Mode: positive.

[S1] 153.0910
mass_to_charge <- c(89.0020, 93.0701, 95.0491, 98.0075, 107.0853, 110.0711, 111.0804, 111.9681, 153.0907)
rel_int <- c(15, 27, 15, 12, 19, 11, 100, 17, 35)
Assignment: The ion is C9H13O2+. Confidence 1.00. Retention 527 s.
Peak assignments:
  153.0907 = C9H13O2+ (precursor)
  111.0804 = C7H11O+ (loss of C2H2O)
  107.0853 = C8H11+ (loss of CH2O2)
  95.0491 = C6H7O+ (loss of C3H6O)
  93.0701 = C7H9+ (loss of C2H4O2)

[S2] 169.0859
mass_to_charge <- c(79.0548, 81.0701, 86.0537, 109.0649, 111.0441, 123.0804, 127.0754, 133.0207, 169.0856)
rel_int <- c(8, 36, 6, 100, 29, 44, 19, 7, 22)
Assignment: Ion C9H13O3+, likely [M+H]+ of C9H12O3; structure open. Confidence 0.96. Retention 540 s.
Peak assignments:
  169.0856 = C9H13O3+ (precursor)
  127.0754 = C7H11O2+ (loss of C2H2O)
  123.0804 = C8H11O+ (loss of CH2O2)
  111.0441 = C6H7O2+ (loss of C3H6O)
  109.0649 = C7H9O+ (loss of C2H4O2)
  81.0701 = C6H9+ (loss of C3H4O3)
  79.0548 = C6H7+ (loss of C3H6O3)
Ranked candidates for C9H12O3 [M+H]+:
  3-methyl-2-(3-oxobutyl)-2H-furan-5-one, CC(=O)CCC1OC(=O)C=C1C: 0.40
  3,5-dimethyl-5-(2-oxopropyl)furan-2-one, CC(=O)CC1(C)C=C(C)C(=O)O1: 0.10
  CC(=O)CCC1=C(C)COC1=O (in silico): 0.05
  other: 0.45

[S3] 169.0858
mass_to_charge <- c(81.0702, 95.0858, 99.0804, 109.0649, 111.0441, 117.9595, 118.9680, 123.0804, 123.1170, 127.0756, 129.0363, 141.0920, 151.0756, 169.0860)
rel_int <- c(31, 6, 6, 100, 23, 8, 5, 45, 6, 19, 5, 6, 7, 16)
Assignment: Ion C9H13O3+, likely [M+H]+ of C9H12O3; structure open. Confidence 0.82. Retention 505 s.
Peak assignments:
  169.0860 = C9H13O3+ (precursor)
  151.0756 = C9H11O2+ (loss of H2O)
  141.0920 = C8H13O2+ (loss of CO)
  127.0756 = C7H11O2+ (loss of C2H2O)
  123.0804 = C8H11O+ (loss of CH2O2)
  111.0441 = C6H7O2+ (loss of C3H6O)
  109.0649 = C7H9O+ (loss of C2H4O2)
  99.0804 = C6H11O+ (loss of C3H2O2)
  95.0858 = C7H11+ (loss of C2H2O3)
  81.0702 = C6H9+ (loss of C3H4O3)
Ranked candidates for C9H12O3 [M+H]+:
  3-methyl-2-(3-oxobutyl)-2H-furan-5-one, CC(=O)CCC1OC(=O)C=C1C: 0.27
  3,5-dimethyl-5-(2-oxopropyl)furan-2-one, CC(=O)CC1(C)C=C(C)C(=O)O1: 0.14
  CC(=O)CCC1=C(C)COC1=O (in silico): 0.05
  other: 0.54

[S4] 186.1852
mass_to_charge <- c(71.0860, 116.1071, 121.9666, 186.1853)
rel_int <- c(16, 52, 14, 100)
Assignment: Ion C11H24NO+, likely [M+H]+ of C11H23NO; structure open. Confidence 1.00. Retention 516 s.
Peak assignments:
  186.1853 = C11H24NO+ (precursor)
  116.1071 = C6H14NO+ (loss of C5H10)
  71.0860 = C5H11+ (loss of C6H13NO)
Ranked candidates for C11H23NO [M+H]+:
  CCC(C)CNC(=O)C(C)C(C)C (in silico): 0.15
  2,3-dimethyl-N-(3-methylbutyl)butanamide, CC(C)CCNC(=O)C(C)C(C)C: 0.05
  3-methyl-N-(2-methylbutyl)pentanamide, CCC(C)CNC(=O)CC(C)CC: 0.05
  other: 0.75

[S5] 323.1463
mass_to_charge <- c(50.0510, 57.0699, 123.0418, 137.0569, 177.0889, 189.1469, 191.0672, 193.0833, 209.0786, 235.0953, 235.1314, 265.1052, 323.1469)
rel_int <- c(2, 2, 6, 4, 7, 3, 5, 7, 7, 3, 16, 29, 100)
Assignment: Ion C15H24NaO6+, likely [M+Na]+ of C15H24O6; structure open. Confidence 0.95. Retention 524 s.
Peak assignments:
  323.1469 = C15H24NaO6+ (precursor)
  265.1052 = C12H18NaO5+ (loss of C3H6O)
  235.1314 = C12H20NaO3+ (loss of C3H4O3)
  209.0786 = C9H14NaO4+ (loss of C6H10O2)
  193.0833 = C9H14NaO3+ (loss of C6H10O3)
  191.0672 = C9H12NaO3+ (loss of C6H12O3)
  177.0889 = C9H14NaO2+ (loss of C6H10O4)
  137.0569 = C6H10NaO2+ (loss of C9H14O4)
  123.0418 = C5H8NaO2+
  57.0699 = C4H9+

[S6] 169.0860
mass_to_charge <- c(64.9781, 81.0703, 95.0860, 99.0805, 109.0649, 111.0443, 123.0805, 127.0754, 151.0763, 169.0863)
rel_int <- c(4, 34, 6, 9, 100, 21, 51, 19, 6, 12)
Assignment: Ion C9H13O3+, likely [M+H]+ of C9H12O3; structure open. Confidence 0.96. Retention 466 s.
Peak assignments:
  169.0863 = C9H13O3+ (precursor)
  151.0763 = C9H11O2+ (loss of H2O)
  127.0754 = C7H11O2+ (loss of C2H2O)
  123.0805 = C8H11O+ (loss of CH2O2)
  111.0443 = C6H7O2+ (loss of C3H6O)
  109.0649 = C7H9O+ (loss of C2H4O2)
  99.0805 = C6H11O+ (loss of C3H2O2)
  95.0860 = C7H11+ (loss of C2H2O3)
  81.0703 = C6H9+ (loss of C3H4O3)
Ranked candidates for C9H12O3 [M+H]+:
  3-methyl-2-(3-oxobutyl)-2H-furan-5-one, CC(=O)CCC1OC(=O)C=C1C: 0.40
  3,5-dimethyl-5-(2-oxopropyl)furan-2-one, CC(=O)CC1(C)C=C(C)C(=O)O1: 0.10
  CC(=O)CCC1=C(C)COC1=O (in silico): 0.05
  other: 0.45

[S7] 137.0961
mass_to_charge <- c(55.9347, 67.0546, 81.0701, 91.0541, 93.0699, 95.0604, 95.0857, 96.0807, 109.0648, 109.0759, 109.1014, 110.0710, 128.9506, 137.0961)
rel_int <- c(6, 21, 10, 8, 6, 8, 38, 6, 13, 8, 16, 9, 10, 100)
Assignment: The ion is C9H13O+. Confidence 1.00. Retention 518 s.
Peak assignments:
  137.0961 = C9H13O+ (precursor)
  109.1014 = C8H13+ (loss of CO)
  109.0648 = C7H9O+ (loss of C2H4)
  95.0857 = C7H11+ (loss of C2H2O)
  93.0699 = C7H9+ (loss of C2H4O)
  91.0541 = C7H7+ (loss of C2H6O)
  81.0701 = C6H9+ (loss of C3H4O)
  67.0546 = C5H7+ (loss of C4H6O)

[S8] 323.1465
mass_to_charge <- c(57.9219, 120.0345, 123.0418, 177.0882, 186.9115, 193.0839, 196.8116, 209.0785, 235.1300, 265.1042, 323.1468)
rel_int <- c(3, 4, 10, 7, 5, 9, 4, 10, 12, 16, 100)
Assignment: Ion C15H24NaO6+, likely [M+Na]+ of C15H24O6; structure open. Confidence 0.93. Retention 494 s.
Peak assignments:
  323.1468 = C15H24NaO6+ (precursor)
  265.1042 = C12H18NaO5+ (loss of C3H6O)
  235.1300 = C12H20NaO3+ (loss of C3H4O3)
  209.0785 = C9H14NaO4+ (loss of C6H10O2)
  193.0839 = C9H14NaO3+ (loss of C6H10O3)
  177.0882 = C9H14NaO2+ (loss of C6H10O4)
  123.0418 = C5H8NaO2+

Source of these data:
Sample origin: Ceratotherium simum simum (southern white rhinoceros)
MS platform: Q Exactive
Preparation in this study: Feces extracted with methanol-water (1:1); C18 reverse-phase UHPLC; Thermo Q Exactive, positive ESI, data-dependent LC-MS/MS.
Setting: zoo
Health: healthy
Extract: methanol-water (1:1)
Latitude and longitude as deposited: 32.88 N, 117.23 W
Material: feces
Sex: female
Method: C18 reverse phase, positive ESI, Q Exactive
Data set: SD Zoo - Rhino fecal samples 2019
Repository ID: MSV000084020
